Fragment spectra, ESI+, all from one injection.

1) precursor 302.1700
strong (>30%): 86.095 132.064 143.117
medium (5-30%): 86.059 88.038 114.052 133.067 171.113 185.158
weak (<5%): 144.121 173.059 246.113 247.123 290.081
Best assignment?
Ion C13H24N3O5+, likely [M+H]+ of C13H23N3O5; structure open. Retention 0.7 min.
Possible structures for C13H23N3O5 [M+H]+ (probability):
- CC(C)CC(NC(=O)CN)C(=O)N1CC(O)CC1C(=O)O 27%
- CCC(C)C(NC(=O)CN)C(=O)N1CC(O)CC1C(=O)O (in silico) 6%
- not listed 67%
Peak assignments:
- 86.059 = C4H8NO+
- 86.095 = C5H12N+
- 88.038 = C3H6NO2+
- 132.064 = C5H10NO3+
- 143.117 = C7H15N2O+
- 171.113 = C8H15N2O2+
- 173.059 = C11H9O2+

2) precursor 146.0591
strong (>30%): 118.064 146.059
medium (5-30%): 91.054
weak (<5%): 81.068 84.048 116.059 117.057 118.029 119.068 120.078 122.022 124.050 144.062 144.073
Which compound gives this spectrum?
The ion is C9H8NO+. Retention 0.9 min.
Peak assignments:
- 91.054 = C7H7+
- 118.064 = C8H8N+
- 146.059 = C9H8NO+ (precursor)

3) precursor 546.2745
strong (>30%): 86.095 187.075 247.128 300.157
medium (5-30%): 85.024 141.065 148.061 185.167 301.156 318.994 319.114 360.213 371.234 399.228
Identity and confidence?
Ion C23H40N5O10+, likely [M+H]+ of C23H39N5O10; structure open. Retention 1.9 min.
Peak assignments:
- 141.065 = C6H9N2O2+
- 187.075 = C12H11O2+
- 247.128 = C10H19N2O5+
- 319.114 = C12H19N2O8+
- 371.234 = C22H31N2O3+

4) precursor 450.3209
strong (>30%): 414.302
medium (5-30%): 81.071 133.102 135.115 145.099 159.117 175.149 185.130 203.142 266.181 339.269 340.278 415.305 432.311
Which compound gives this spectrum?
The ion is C26H44NO5+. Retention 3.2 min.
Peak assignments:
- 133.102 = C10H13+
- 159.117 = C12H15+
- 203.142 = C14H19O+
- 339.269 = C24H35O+
- 414.302 = C26H40NO3+
- 432.311 = C26H42NO4+

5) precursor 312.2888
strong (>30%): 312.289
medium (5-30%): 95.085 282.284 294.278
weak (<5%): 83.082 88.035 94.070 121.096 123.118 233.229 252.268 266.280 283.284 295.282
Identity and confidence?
The ion is C19H38NO2+. Retention 4.3 min.
Peak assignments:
- 95.085 = C7H11+
- 252.268 = C17H34N+
- 294.278 = C19H36NO+
- 312.289 = C19H38NO2+ (precursor)

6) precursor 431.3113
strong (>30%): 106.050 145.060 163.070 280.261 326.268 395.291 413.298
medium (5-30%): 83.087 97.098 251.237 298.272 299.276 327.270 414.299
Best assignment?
Ion C22H43N2O6+, likely [M+H]+ of C22H42N2O6; structure open. Likely class: Carboxylic acids and derivatives. Retention 4.8 min.
Possible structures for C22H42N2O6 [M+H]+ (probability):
- N-3-hydroxy-13-methyl-hexadecanoyl glycyl-serine, CC(C)CCCCCCCCCCCC(O)CC(=O)NCC(=O)NC(CO)C(=O)O 46%
- CCCCCCCCCCCCCCC(O)CC(=O)NCC(=O)NC(CO)C(=O)O (in silico) 4%
- not listed 50%
Peak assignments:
- 83.087 = C6H11+
- 106.050 = C3H8NO3+
- 145.060 = C5H9N2O3+
- 163.070 = C5H11N2O4+
- 251.237 = C17H31O+
- 280.261 = C18H34NO+
- 298.272 = C18H36NO2+
- 326.268 = C19H36NO3+
- 395.291 = C22H39N2O4+
- 413.298 = C22H41N2O5+

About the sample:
Source given for the study: Homo sapiens
Acquired on: maXis
Method: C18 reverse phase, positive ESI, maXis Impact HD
Medium: brain heart infusion broth
Setting: anaerobic
Material: culture supernatant
Strain: Parabacteroides merdae CL03T12C32
Extract: SPE, 100% methanol elution
Data set: HMP cultures full set
Repository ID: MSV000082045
